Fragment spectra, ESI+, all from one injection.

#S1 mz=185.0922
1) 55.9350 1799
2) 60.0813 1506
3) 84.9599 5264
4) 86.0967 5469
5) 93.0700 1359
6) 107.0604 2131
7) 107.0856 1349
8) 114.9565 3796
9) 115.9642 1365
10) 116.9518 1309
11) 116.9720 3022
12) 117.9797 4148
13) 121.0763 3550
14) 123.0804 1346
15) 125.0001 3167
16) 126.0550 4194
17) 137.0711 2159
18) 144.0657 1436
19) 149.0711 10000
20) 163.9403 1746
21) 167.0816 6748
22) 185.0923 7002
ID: Composition C8H13N2O3+; not identified further. Estimated probability 0.97. RT 124 s.
Chance of each structure for C8H12N2O3 [M+H]+: 4-pyrazin-2-ylbutane-1,2,3-triol, OCC(O)C(O)Cc1cnccn1 22%; 3-[3-(hydroxymethyl)pyrazin-2-yl]propane-1,2-diol, OCc1nccnc1CC(O)CO 6%; none of these 72%
Peak formulas, by exact mass: m/z 60.0813 C3H10N+; m/z 86.0967 C5H12N+ (C3HNO3 lost); m/z 93.0700 C7H9+ (CH4N2O3 lost); m/z 107.0604 C6H7N2+ (C2H6O3 lost); m/z 121.0763 C7H9N2+ (CH2O2 + H2O lost); m/z 126.0550 C6H8NO2+ (C2H5NO lost); m/z 137.0711 C7H9N2O+ (CH4O2 lost); m/z 144.0657 C6H10NO3+ (C2H3N lost); m/z 149.0711 C8H9N2O+ (2 H2O lost); m/z 167.0816 C8H11N2O2+ (H2O lost); m/z 185.0923 C8H13N2O3+ (precursor)

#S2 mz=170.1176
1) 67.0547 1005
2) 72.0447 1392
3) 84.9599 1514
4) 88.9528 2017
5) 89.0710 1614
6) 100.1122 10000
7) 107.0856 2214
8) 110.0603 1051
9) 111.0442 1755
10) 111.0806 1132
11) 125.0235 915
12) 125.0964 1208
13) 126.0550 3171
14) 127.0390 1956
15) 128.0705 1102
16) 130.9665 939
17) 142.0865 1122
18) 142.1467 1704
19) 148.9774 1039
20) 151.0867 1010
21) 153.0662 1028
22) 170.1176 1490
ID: Composition C9H16NO2+; not identified further. Estimated probability 1.00. RT 124 s.
Peak formulas, by exact mass: m/z 67.0547 C5H7+; m/z 72.0447 C3H6NO+ (C6H10O lost); m/z 100.1122 C6H14N+ (C3H2O2 lost); m/z 107.0856 C8H11+ (CH5NO2 lost); m/z 110.0603 C6H8NO+ (C3H8O lost); m/z 111.0442 C6H7O2+ (C3H9N lost); m/z 111.0806 C7H11O+ (C2H5NO lost); m/z 125.0964 C8H13O+ (CH3NO lost); m/z 126.0550 C6H8NO2+ (C3H8 lost); m/z 128.0705 C6H10NO2+ (C3H6 lost); m/z 142.0865 C7H12NO2+ (C2H4 lost); m/z 170.1176 C9H16NO2+ (precursor)

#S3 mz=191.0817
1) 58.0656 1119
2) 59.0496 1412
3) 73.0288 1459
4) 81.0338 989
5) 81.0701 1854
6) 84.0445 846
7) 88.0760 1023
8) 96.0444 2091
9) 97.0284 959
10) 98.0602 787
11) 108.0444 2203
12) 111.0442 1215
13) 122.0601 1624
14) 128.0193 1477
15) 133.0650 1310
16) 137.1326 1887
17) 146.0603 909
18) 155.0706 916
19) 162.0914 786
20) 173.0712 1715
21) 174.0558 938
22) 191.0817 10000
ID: Composition C10H11N2O2+; not identified further. Estimated probability 0.95. RT 128 s.
Peak formulas, by exact mass: m/z 59.0496 C3H7O+; m/z 73.0288 C3H5O2+; m/z 81.0338 C5H5O+; m/z 81.0701 C6H9+; m/z 84.0445 C4H6NO+; m/z 96.0444 C5H6NO+ (C5H5NO lost); m/z 97.0284 C5H5O2+ (C5H6N2 lost); m/z 98.0602 C5H8NO+ (C5H3NO lost); m/z 108.0444 C6H6NO+ (C4H5NO lost); m/z 111.0442 C6H7O2+ (C4H4N2 lost); m/z 122.0601 C7H8NO+ (C3H3NO lost); m/z 133.0650 C9H9O+ (CH2N2O lost); m/z 146.0603 C9H8NO+ (CH3NO lost); m/z 173.0712 C10H9N2O+ (H2O lost); m/z 174.0558 C10H8NO2+ (NH3 lost); m/z 191.0817 C10H11N2O2+ (precursor)

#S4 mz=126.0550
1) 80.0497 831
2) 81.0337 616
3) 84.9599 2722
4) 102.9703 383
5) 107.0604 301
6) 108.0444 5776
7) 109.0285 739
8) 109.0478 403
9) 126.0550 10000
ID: Ion C6H8NO2+, likely [M+H]+ of C6H7NO2; structure open. Estimated probability 0.96. RT 128 s.
Chance of each structure for C6H7NO2 [M+H]+: 4-aminobenzene-1,3-diol, Nc1ccc(O)cc1O 6%; 4-Aminocatechol, Nc1ccc(O)c(O)c1 6%; 3-aminobenzene-1,2-diol, Nc1cccc(O)c1O 6%; 2-aminobenzene-1,3-diol, Nc1c(O)cccc1O 5%; aminohydroquinone, Nc1cc(O)ccc1O 4%; none of these 73%
Peak formulas, by exact mass: m/z 80.0497 C5H6N+ (CH2O2 lost); m/z 81.0337 C5H5O+ (CH3NO lost); m/z 108.0444 C6H6NO+ (H2O lost); m/z 109.0285 C6H5O2+ (NH3 lost); m/z 126.0550 C6H8NO2+ (precursor)

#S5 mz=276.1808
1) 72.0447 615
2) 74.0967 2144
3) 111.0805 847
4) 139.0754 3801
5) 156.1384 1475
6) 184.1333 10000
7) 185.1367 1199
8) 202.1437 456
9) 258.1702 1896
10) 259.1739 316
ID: Ion C13H26NO5+, likely [M+H]+ of C13H25NO5; structure open. Estimated probability 0.98. RT 131 s.
Chance of each structure for C13H25NO5 [M+H]+: CN(C)C(=O)CCCCCCC(=O)OCC(O)CO (in silico) 19%; none of these 81%
Peak formulas, by exact mass: m/z 72.0447 C3H6NO+; m/z 74.0967 C4H12N+; m/z 111.0805 C7H11O+; m/z 139.0754 C8H11O2+; m/z 156.1384 C9H18NO+; m/z 184.1333 C10H18NO2+ (C3H8O3 lost); m/z 202.1437 C10H20NO3+ (C3H6O2 lost); m/z 258.1702 C13H24NO4+ (H2O lost)

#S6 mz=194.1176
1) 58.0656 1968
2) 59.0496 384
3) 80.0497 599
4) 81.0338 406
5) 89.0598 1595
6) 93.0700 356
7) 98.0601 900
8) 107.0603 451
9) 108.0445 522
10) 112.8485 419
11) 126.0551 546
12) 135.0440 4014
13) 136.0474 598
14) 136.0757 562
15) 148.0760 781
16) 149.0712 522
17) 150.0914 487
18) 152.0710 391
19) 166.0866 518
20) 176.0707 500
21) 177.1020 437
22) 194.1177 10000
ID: Composition C11H16NO2+; not identified further. Estimated probability 0.99. RT 131 s.
Chance of each structure: (3-carboxyphenyl)methyl-trimethylazanium, C[N+](C)(C)Cc1cccc(C(=O)O)c1 as [M]+ 22%; (4-carboxyphenyl)methyl-trimethylazanium, C[N+](C)(C)Cc1ccc(C(=O)O)cc1 as [M]+ 15%; 1,3-Benzodioxolylbutanamine, CCC(N)Cc1ccc2c(c1)OCO2 as [M+H]+ 8%; C[N+](C)(C)Cc1ccc2c(c1)OCO2 as [M]+ (in silico) 3%; none of these 52%
Peak formulas, by exact mass: m/z 58.0656 C3H8N+; m/z 59.0496 C3H7O+; m/z 80.0497 C5H6N+; m/z 81.0338 C5H5O+; m/z 93.0700 C7H9+; m/z 98.0601 C5H8NO+ (C6H8O lost); m/z 108.0445 C6H6NO+ (C5H10O lost); m/z 126.0551 C6H8NO2+ (C5H8 lost); m/z 135.0440 C8H7O2+ (C3H9N lost); m/z 136.0757 C8H10NO+ (C3H6O lost); m/z 148.0760 C9H10NO+ (C2H6O lost); m/z 150.0914 C9H12NO+ (C2H4O lost); m/z 152.0710 C8H10NO2+ (C3H6 lost); m/z 166.0866 C9H12NO2+ (C2H4 lost); m/z 194.1177 C11H16NO2+ (precursor)

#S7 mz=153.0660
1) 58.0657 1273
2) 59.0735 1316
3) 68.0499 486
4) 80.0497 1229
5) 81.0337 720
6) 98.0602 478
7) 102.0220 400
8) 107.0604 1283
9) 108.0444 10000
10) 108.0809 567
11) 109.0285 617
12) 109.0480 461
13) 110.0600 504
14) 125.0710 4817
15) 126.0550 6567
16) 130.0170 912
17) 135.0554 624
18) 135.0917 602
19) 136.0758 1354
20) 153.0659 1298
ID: Composition C7H9N2O2+; not identified further. Estimated probability 1.00. RT 132 s.
Peak formulas, by exact mass: m/z 68.0499 C4H6N+ (C3H3NO2 lost); m/z 80.0497 C5H6N+ (C2H3NO2 lost); m/z 81.0337 C5H5O+ (C2H4N2O lost); m/z 98.0602 C5H8NO+ (C2HNO lost); m/z 107.0604 C6H7N2+ (CH2O2 lost); m/z 108.0444 C6H6NO+ (CH3NO lost); m/z 109.0285 C6H5O2+ (CH4N2 lost); m/z 110.0600 C6H8NO+ (HNCO lost); m/z 125.0710 C6H9N2O+ (CO lost); m/z 126.0550 C6H8NO2+ (HCN lost); m/z 135.0554 C7H7N2O+ (H2O lost); m/z 153.0659 C7H9N2O2+ (precursor)

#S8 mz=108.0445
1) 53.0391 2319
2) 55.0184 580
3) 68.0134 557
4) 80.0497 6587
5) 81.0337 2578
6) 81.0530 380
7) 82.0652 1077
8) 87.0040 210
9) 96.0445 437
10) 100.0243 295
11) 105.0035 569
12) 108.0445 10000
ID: Composition C6H6NO+; not identified further. Estimated probability 0.99. RT 133 s.
Chance of each structure: 3-amino-4-hydroxycyclohexa-2,5-dien-1-one, NC1=CC(=O)C=CC1O as [M+H-H2O]+ 9%; Pyridine-3-carbaldehyde, O=Cc1cccnc1 as [M+H]+ 5%; none of these 86%
Peak formulas, by exact mass: m/z 53.0391 C4H5+ (C2HNO lost); m/z 55.0184 C3H3O+ (C3H3N lost); m/z 68.0134 C3H2NO+ (C3H4 lost); m/z 80.0497 C5H6N+ (CO lost); m/z 81.0337 C5H5O+ (HCN lost); m/z 108.0445 C6H6NO+ (precursor)

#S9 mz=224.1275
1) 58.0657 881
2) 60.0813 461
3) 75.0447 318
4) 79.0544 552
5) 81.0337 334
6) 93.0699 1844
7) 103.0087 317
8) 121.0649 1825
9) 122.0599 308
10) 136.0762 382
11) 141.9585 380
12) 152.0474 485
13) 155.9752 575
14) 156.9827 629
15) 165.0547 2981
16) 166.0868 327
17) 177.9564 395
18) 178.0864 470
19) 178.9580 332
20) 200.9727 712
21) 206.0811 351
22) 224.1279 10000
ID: Composition C12H18NO3+; not identified further. Estimated probability 1.00. RT 134 s.
Peak formulas, by exact mass: m/z 58.0657 C3H8N+; m/z 60.0813 C3H10N+; m/z 75.0447 C3H7O2+; m/z 79.0544 C6H7+; m/z 81.0337 C5H5O+; m/z 93.0699 C7H9+; m/z 121.0649 C8H9O+; m/z 122.0599 C7H8NO+; m/z 136.0762 C8H10NO+ (C4H8O2 lost); m/z 152.0474 C8H8O3+•; m/z 165.0547 C9H9O3+ (C3H9N lost); m/z 166.0868 C9H12NO2+ (C3H6O lost); m/z 178.0864 C10H12NO2+ (C2H6O lost); m/z 224.1279 C12H18NO3+ (precursor)

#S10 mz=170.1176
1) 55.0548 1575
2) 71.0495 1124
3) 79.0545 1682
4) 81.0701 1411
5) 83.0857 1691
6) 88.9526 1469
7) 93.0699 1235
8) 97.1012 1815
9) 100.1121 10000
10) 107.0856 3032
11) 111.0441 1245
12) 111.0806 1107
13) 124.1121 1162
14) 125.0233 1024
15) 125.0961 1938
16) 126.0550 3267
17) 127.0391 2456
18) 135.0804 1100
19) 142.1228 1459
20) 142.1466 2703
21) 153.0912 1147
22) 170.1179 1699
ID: Composition C9H16NO2+; not identified further. Estimated probability 1.00. RT 135 s.
Peak formulas, by exact mass: m/z 55.0548 C4H7+; m/z 71.0495 C4H7O+ (C5H9NO lost); m/z 79.0545 C6H7+ (C3H9NO2 lost); m/z 81.0701 C6H9+ (C3H7NO2 lost); m/z 83.0857 C6H11+ (C3H5NO2 lost); m/z 93.0699 C7H9+ (C2H7NO2 lost); m/z 97.1012 C7H13+ (C2H3NO2 lost); m/z 100.1121 C6H14N+ (C3H2O2 lost); m/z 107.0856 C8H11+ (CH5NO2 lost); m/z 111.0441 C6H7O2+ (C3H9N lost); m/z 111.0806 C7H11O+ (C2H5NO lost); m/z 124.1121 C8H14N+ (CH2O2 lost); m/z 125.0961 C8H13O+ (CH3NO lost); m/z 126.0550 C6H8NO2+ (C3H8 lost); m/z 135.0804 C9H11O+ (H2O + NH3 lost); m/z 142.1228 C8H16NO+ (CO lost); m/z 153.0912 C9H13O2+ (NH3 lost); m/z 170.1179 C9H16NO2+ (precursor)

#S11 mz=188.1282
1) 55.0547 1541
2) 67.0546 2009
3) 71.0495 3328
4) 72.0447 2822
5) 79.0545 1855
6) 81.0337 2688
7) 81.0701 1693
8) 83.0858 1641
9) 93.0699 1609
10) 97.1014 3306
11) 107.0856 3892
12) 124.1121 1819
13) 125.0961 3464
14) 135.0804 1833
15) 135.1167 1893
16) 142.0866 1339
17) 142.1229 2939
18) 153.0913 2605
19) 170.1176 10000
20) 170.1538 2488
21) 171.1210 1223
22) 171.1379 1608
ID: Composition C9H18NO3+; not identified further. Estimated probability 0.96. RT 135 s.
Peak formulas, by exact mass: m/z 55.0547 C4H7+; m/z 67.0546 C5H7+; m/z 71.0495 C4H7O+; m/z 72.0447 C3H6NO+; m/z 79.0545 C6H7+; m/z 81.0337 C5H5O+; m/z 81.0701 C6H9+; m/z 83.0858 C6H11+; m/z 93.0699 C7H9+ (C2H9NO3 lost); m/z 97.1014 C7H13+ (C2H5NO3 lost); m/z 107.0856 C8H11+ (CH7NO3 lost); m/z 124.1121 C8H14N+ (CH2O2 + H2O lost); m/z 125.0961 C8H13O+ (CH5NO2 lost); m/z 135.0804 C9H11O+ (2 H2O + NH3 lost); m/z 142.0866 C7H12NO2+ (C2H6O lost); m/z 142.1229 C8H16NO+ (CH2O2 lost); m/z 153.0913 C9H13O2+ (H2O + NH3 lost); m/z 170.1176 C9H16NO2+ (H2O lost)

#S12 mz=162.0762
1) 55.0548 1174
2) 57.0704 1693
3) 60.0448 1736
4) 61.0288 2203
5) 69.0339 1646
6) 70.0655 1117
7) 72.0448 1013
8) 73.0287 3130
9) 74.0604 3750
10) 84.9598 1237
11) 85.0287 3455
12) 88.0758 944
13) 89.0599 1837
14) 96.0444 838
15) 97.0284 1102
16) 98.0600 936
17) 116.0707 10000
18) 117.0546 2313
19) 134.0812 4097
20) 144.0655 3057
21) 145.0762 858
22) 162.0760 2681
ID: Composition C6H12NO4+; not identified further. Estimated probability 1.00. RT 137 s.
Peak formulas, by exact mass: m/z 55.0548 C4H7+; m/z 57.0704 C4H9+; m/z 60.0448 C2H6NO+; m/z 61.0288 C2H5O2+; m/z 69.0339 C4H5O+ (C2H7NO3 lost); m/z 70.0655 C4H8N+ (C2H4O4 lost); m/z 72.0448 C3H6NO+ (C3H6O3 lost); m/z 73.0287 C3H5O2+ (C3H7NO2 lost); m/z 74.0604 C3H8NO+ (C3H4O3 lost); m/z 85.0287 C4H5O2+ (C2H7NO2 lost); m/z 88.0758 C4H10NO+ (C2H2O3 lost); m/z 89.0599 C4H9O2+ (C2H3NO2 lost); m/z 96.0444 C5H6NO+ (CH6O3 lost); m/z 97.0284 C5H5O2+ (CH7NO2 lost); m/z 98.0600 C5H8NO+ (CH2O2 + H2O lost); m/z 116.0707 C5H10NO2+ (CH2O2 lost); m/z 117.0546 C5H9O3+ (CH3NO lost); m/z 134.0812 C5H12NO3+ (CO lost); m/z 144.0655 C6H10NO3+ (H2O lost); m/z 162.0760 C6H12NO4+ (precursor)

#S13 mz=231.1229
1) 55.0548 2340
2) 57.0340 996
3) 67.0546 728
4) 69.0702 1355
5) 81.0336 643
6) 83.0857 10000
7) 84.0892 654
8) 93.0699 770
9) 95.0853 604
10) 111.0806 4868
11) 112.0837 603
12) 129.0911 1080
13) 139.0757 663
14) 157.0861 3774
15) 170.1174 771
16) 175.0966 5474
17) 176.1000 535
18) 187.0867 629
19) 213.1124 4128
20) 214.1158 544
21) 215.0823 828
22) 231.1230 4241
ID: Composition C11H19O5+; not identified further. Estimated probability 1.00. RT 138 s.
Peak formulas, by exact mass: m/z 55.0548 C4H7+; m/z 57.0340 C3H5O+; m/z 67.0546 C5H7+; m/z 69.0702 C5H9+; m/z 81.0336 C5H5O+; m/z 83.0857 C6H11+; m/z 93.0699 C7H9+; m/z 95.0853 C7H11+; m/z 111.0806 C7H11O+; m/z 129.0911 C7H13O2+; m/z 139.0757 C8H11O2+ (C3H8O3 lost); m/z 157.0861 C8H13O3+ (C3H6O2 lost); m/z 175.0966 C8H15O4+ (C3H4O lost); m/z 213.1124 C11H17O4+ (H2O lost); m/z 231.1230 C11H19O5+ (precursor)

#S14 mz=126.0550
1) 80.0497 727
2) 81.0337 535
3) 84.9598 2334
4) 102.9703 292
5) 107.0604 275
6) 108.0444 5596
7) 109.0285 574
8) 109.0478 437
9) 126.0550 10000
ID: Ion C6H8NO2+, likely [M+H]+ of C6H7NO2; structure open. Estimated probability 0.96. RT 139 s.
Chance of each structure for C6H7NO2 [M+H]+: 4-aminobenzene-1,3-diol, Nc1ccc(O)cc1O 6%; 4-Aminocatechol, Nc1ccc(O)c(O)c1 6%; 3-aminobenzene-1,2-diol, Nc1cccc(O)c1O 6%; 2-aminobenzene-1,3-diol, Nc1c(O)cccc1O 5%; aminohydroquinone, Nc1cc(O)ccc1O 4%; none of these 73%
Peak formulas, by exact mass: m/z 80.0497 C5H6N+ (CH2O2 lost); m/z 81.0337 C5H5O+ (CH3NO lost); m/z 108.0444 C6H6NO+ (H2O lost); m/z 109.0285 C6H5O2+ (NH3 lost); m/z 126.0550 C6H8NO2+ (precursor)

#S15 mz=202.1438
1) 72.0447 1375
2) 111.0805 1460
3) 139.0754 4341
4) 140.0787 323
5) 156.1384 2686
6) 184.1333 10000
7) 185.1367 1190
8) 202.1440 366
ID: Ion C10H20NO3+, likely [M+H]+ of C10H19NO3; structure open. Likely class: Fatty Acyls. Estimated probability 0.89. RT 139 s.
Chance of each structure for C10H19NO3 [M+H]+: 8-(dimethylamino)-8-oxooctanoic acid, CN(C)C(=O)CCCCCCC(=O)O (in silico) 19%; none of these 81%
Peak formulas, by exact mass: m/z 72.0447 C3H6NO+; m/z 111.0805 C7H11O+ (C3H9NO2 lost); m/z 139.0754 C8H11O2+ (C2H9NO lost); m/z 156.1384 C9H18NO+ (CH2O2 lost); m/z 184.1333 C10H18NO2+ (H2O lost); m/z 202.1440 C10H20NO3+ (precursor)

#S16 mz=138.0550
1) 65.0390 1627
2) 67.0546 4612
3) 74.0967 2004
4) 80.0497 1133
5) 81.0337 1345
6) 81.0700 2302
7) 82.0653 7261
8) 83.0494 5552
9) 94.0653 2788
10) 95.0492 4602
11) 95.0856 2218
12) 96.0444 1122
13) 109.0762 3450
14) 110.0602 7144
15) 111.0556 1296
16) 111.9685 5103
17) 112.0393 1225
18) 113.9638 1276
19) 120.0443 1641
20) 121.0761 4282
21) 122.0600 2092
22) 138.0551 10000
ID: Composition C7H8NO2+; not identified further. Estimated probability 0.99. RT 139 s.
Peak formulas, by exact mass: m/z 65.0390 C5H5+ (C2H3NO2 lost); m/z 67.0546 C5H7+ (C2HNO2 lost); m/z 80.0497 C5H6N+ (C2H2O2 lost); m/z 81.0337 C5H5O+ (C2H3NO lost); m/z 82.0653 C5H8N+ (C2O2 lost); m/z 83.0494 C5H7O+ (C2HNO lost); m/z 94.0653 C6H8N+ (CO2 lost); m/z 95.0492 C6H7O+ (HNCO lost); m/z 96.0444 C5H6NO+ (C2H2O lost); m/z 110.0602 C6H8NO+ (CO lost); m/z 112.0393 C5H6NO2+ (C2H2 lost); m/z 120.0443 C7H6NO+ (H2O lost); m/z 138.0551 C7H8NO2+ (precursor)

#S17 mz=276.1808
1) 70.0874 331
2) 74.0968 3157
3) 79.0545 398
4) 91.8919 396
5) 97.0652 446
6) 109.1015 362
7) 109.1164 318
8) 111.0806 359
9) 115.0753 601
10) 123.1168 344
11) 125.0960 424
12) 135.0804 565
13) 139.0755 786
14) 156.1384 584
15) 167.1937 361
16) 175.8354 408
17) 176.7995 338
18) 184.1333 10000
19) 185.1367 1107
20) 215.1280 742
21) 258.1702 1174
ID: Ion C13H26NO5+, likely [M+H]+ of C13H25NO5; structure open. Estimated probability 0.95. RT 142 s.
Peak formulas, by exact mass: m/z 74.0968 C4H12N+; m/z 97.0652 C6H9O+; m/z 115.0753 C6H11O2+; m/z 125.0960 C8H13O+; m/z 135.0804 C9H11O+; m/z 139.0755 C8H11O2+; m/z 156.1384 C9H18NO+; m/z 184.1333 C10H18NO2+ (C3H8O3 lost); m/z 215.1280 C11H19O4+ (C2H7NO lost); m/z 258.1702 C13H24NO4+ (H2O lost)

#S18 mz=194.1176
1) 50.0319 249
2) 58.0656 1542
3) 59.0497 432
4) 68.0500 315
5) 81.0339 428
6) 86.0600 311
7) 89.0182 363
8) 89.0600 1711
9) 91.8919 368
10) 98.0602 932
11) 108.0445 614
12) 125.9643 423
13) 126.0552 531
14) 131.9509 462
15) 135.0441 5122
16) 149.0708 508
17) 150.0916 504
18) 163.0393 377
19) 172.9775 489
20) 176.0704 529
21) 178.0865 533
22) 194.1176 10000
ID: Composition C11H16NO2+; not identified further. Estimated probability 0.99. RT 142 s.
Chance of each structure: (3-carboxyphenyl)methyl-trimethylazanium, C[N+](C)(C)Cc1cccc(C(=O)O)c1 as [M]+ 22%; (4-carboxyphenyl)methyl-trimethylazanium, C[N+](C)(C)Cc1ccc(C(=O)O)cc1 as [M]+ 15%; 1,3-Benzodioxolylbutanamine, CCC(N)Cc1ccc2c(c1)OCO2 as [M+H]+ 8%; C[N+](C)(C)Cc1ccc2c(c1)OCO2 as [M]+ (in silico) 3%; none of these 52%
Peak formulas, by exact mass: m/z 58.0656 C3H8N+; m/z 59.0497 C3H7O+; m/z 68.0500 C4H6N+; m/z 81.0339 C5H5O+; m/z 86.0600 C4H8NO+; m/z 98.0602 C5H8NO+ (C6H8O lost); m/z 108.0445 C6H6NO+ (C5H10O lost); m/z 126.0552 C6H8NO2+ (C5H8 lost); m/z 135.0441 C8H7O2+ (C3H9N lost); m/z 150.0916 C9H12NO+ (C2H4O lost); m/z 178.0865 C10H12NO2+ (CH4 lost); m/z 194.1176 C11H16NO2+ (precursor)

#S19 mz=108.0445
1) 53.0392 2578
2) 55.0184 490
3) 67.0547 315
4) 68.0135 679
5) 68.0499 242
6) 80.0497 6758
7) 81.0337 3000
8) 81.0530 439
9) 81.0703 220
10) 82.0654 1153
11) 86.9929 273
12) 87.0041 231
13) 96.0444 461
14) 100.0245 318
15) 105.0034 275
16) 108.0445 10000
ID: Composition C6H6NO+; not identified further. Estimated probability 0.99. RT 143 s.
Chance of each structure: 3-amino-4-hydroxycyclohexa-2,5-dien-1-one, NC1=CC(=O)C=CC1O as [M+H-H2O]+ 9%; Pyridine-3-carbaldehyde, O=Cc1cccnc1 as [M+H]+ 5%; none of these 86%
Peak formulas, by exact mass: m/z 53.0392 C4H5+ (C2HNO lost); m/z 55.0184 C3H3O+ (C3H3N lost); m/z 68.0135 C3H2NO+ (C3H4 lost); m/z 80.0497 C5H6N+ (CO lost); m/z 81.0337 C5H5O+ (HCN lost); m/z 108.0445 C6H6NO+ (precursor)

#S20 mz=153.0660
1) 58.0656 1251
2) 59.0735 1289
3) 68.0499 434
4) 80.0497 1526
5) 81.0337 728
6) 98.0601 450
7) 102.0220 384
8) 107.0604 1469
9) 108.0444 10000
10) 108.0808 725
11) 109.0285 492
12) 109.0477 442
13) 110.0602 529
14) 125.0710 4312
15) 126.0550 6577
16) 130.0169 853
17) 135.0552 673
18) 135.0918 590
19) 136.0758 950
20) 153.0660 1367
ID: Ion C7H9N2O2+, likely [M+H]+ of C7H8N2O2; structure open. Estimated probability 0.85. RT 143 s.
Peak formulas, by exact mass: m/z 68.0499 C4H6N+ (C3H3NO2 lost); m/z 80.0497 C5H6N+ (C2H3NO2 lost); m/z 81.0337 C5H5O+ (C2H4N2O lost); m/z 98.0601 C5H8NO+ (C2HNO lost); m/z 107.0604 C6H7N2+ (CH2O2 lost); m/z 108.0444 C6H6NO+ (CH3NO lost); m/z 109.0285 C6H5O2+ (CH4N2 lost); m/z 110.0602 C6H8NO+ (HNCO lost); m/z 125.0710 C6H9N2O+ (CO lost); m/z 126.0550 C6H8NO2+ (HCN lost); m/z 135.0552 C7H7N2O+ (H2O lost); m/z 153.0660 C7H9N2O2+ (precursor)

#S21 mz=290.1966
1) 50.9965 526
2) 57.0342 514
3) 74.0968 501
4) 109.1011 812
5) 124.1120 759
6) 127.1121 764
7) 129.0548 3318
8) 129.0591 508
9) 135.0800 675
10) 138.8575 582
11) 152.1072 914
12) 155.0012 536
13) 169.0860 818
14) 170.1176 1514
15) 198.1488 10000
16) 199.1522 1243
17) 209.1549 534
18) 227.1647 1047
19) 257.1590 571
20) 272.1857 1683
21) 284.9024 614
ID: Composition C14H28NO5+; not identified further. Estimated probability 0.96. RT 144 s.
Peak formulas, by exact mass: m/z 57.0342 C3H5O+; m/z 74.0968 C4H12N+; m/z 109.1011 C8H13+; m/z 124.1120 C8H14N+; m/z 127.1121 C8H15O+; m/z 129.0548 C6H9O3+; m/z 135.0800 C9H11O+; m/z 152.1072 C9H14NO+; m/z 170.1176 C9H16NO2+; m/z 198.1488 C11H20NO2+ (C3H8O3 lost); m/z 227.1647 C13H23O3+ (CH5NO2 lost); m/z 272.1857 C14H26NO4+ (H2O lost)

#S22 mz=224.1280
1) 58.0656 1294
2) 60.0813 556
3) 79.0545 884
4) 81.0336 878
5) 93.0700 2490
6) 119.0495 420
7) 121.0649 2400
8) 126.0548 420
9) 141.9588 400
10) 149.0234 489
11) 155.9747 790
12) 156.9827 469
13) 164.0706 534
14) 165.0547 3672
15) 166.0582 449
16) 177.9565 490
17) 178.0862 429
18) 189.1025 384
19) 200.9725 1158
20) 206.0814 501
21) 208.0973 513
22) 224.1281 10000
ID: Composition C12H18NO3+; not identified further. Estimated probability 1.00. RT 145 s.
Peak formulas, by exact mass: m/z 58.0656 C3H8N+; m/z 60.0813 C3H10N+; m/z 79.0545 C6H7+; m/z 81.0336 C5H5O+; m/z 93.0700 C7H9+; m/z 119.0495 C8H7O+; m/z 121.0649 C8H9O+; m/z 126.0548 C6H8NO2+ (C6H10O lost); m/z 164.0706 C9H10NO2+ (C3H8O lost); m/z 165.0547 C9H9O3+ (C3H9N lost); m/z 178.0862 C10H12NO2+ (C2H6O lost); m/z 208.0973 C11H14NO3+ (CH4 lost); m/z 224.1281 C12H18NO3+ (precursor)

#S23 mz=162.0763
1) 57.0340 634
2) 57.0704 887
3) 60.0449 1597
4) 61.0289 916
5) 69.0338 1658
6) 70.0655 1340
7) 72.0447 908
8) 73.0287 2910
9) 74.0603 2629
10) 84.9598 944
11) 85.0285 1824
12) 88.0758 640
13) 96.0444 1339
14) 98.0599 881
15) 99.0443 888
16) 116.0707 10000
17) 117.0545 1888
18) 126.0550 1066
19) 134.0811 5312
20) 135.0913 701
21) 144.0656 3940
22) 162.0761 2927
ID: Composition C6H12NO4+; not identified further. Estimated probability 1.00. RT 148 s.
Peak formulas, by exact mass: m/z 57.0340 C3H5O+; m/z 57.0704 C4H9+; m/z 60.0449 C2H6NO+; m/z 61.0289 C2H5O2+; m/z 69.0338 C4H5O+ (C2H7NO3 lost); m/z 70.0655 C4H8N+ (C2H4O4 lost); m/z 72.0447 C3H6NO+ (C3H6O3 lost); m/z 73.0287 C3H5O2+ (C3H7NO2 lost); m/z 74.0603 C3H8NO+ (C3H4O3 lost); m/z 85.0285 C4H5O2+ (C2H7NO2 lost); m/z 88.0758 C4H10NO+ (C2H2O3 lost); m/z 96.0444 C5H6NO+ (CH6O3 lost); m/z 98.0599 C5H8NO+ (CH2O2 + H2O lost); m/z 99.0443 C5H7O2+ (CH5NO2 lost); m/z 116.0707 C5H10NO2+ (CH2O2 lost); m/z 117.0545 C5H9O3+ (CH3NO lost); m/z 126.0550 C6H8NO2+ (2 H2O lost); m/z 134.0811 C5H12NO3+ (CO lost); m/z 144.0656 C6H10NO3+ (H2O lost); m/z 162.0761 C6H12NO4+ (precursor)

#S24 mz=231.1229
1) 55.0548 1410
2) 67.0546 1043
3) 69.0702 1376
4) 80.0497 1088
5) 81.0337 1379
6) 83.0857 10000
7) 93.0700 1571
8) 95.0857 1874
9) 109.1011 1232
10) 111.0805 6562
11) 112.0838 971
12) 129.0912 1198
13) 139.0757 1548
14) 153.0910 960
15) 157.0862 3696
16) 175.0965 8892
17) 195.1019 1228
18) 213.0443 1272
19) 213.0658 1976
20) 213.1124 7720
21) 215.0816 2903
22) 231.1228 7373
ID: Ion C11H19O5+, likely [M+H]+ of C11H18O5; structure open. Estimated probability 0.79. RT 149 s.
Chance of each structure for C11H18O5 [M+H]+: 8-(oxiran-2-ylmethoxy)-8-oxooctanoic acid, O=C(O)CCCCCCC(=O)OCC1CO1 29%; none of these 71%
Peak formulas, by exact mass: m/z 55.0548 C4H7+; m/z 67.0546 C5H7+; m/z 69.0702 C5H9+; m/z 81.0337 C5H5O+; m/z 83.0857 C6H11+; m/z 93.0700 C7H9+; m/z 95.0857 C7H11+; m/z 109.1011 C8H13+; m/z 111.0805 C7H11O+; m/z 129.0912 C7H13O2+; m/z 139.0757 C8H11O2+ (C3H8O3 lost); m/z 153.0910 C9H13O2+ (C2H6O3 lost); m/z 157.0862 C8H13O3+ (C3H6O2 lost); m/z 175.0965 C8H15O4+ (C3H4O lost); m/z 195.1019 C11H15O3+ (2 H2O lost); m/z 213.1124 C11H17O4+ (H2O lost); m/z 231.1228 C11H19O5+ (precursor)

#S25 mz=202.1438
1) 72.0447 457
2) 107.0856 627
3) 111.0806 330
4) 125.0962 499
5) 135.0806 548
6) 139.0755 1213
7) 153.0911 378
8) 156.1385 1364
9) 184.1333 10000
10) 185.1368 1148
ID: Composition C10H20NO3+; not identified further. Likely class: Fatty Acyls. Estimated probability 1.00. RT 150 s.
Peak formulas, by exact mass: m/z 72.0447 C3H6NO+; m/z 107.0856 C8H11+ (C2H9NO3 lost); m/z 125.0962 C8H13O+ (C2H7NO2 lost); m/z 135.0806 C9H11O+ (CH9NO2 lost); m/z 139.0755 C8H11O2+ (C2H9NO lost); m/z 156.1385 C9H18NO+ (CH2O2 lost); m/z 184.1333 C10H18NO2+ (H2O lost)

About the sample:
Sample origin: Homo sapiens
Instrument: Q Exactive
Material: human milk
